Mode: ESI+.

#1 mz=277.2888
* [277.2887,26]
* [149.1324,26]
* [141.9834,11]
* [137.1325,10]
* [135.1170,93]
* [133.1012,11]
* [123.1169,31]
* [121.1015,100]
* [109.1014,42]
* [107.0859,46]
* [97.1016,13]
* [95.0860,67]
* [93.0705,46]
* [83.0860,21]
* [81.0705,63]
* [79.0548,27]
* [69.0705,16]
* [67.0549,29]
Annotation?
Best ion formula, uncertain: C20H37+. Estimated probability 0.70. tR 914 s.
Peaks: m/z 277.2887 C20H37+ precursor; m/z 149.1324 C11H17+ loss of C9H20; m/z 137.1325 C10H17+ loss of C10H20; m/z 135.1170 C10H15+ loss of C10H22; m/z 123.1169 C9H15+ loss of C11H22; m/z 121.1015 C9H13+ loss of C11H24; m/z 109.1014 C8H13+ loss of C12H24; m/z 107.0859 C8H11+ loss of C12H26; m/z 97.1016 C7H13+ loss of C13H24; m/z 95.0860 C7H11+ loss of C13H26; m/z 93.0705 C7H9+ loss of C13H28; m/z 83.0860 C6H11+ loss of C14H26; m/z 81.0705 C6H9+ loss of C14H28; m/z 79.0548 C6H7+ loss of C14H30; m/z 69.0705 C5H9+; m/z 67.0549 C5H7+

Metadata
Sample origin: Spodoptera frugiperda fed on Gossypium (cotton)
Acquired on: Q Exactive
Preparation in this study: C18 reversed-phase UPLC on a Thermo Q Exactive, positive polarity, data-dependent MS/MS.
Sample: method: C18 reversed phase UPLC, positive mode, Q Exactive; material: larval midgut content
Title: Massive Cotton pos gutcontent faeces
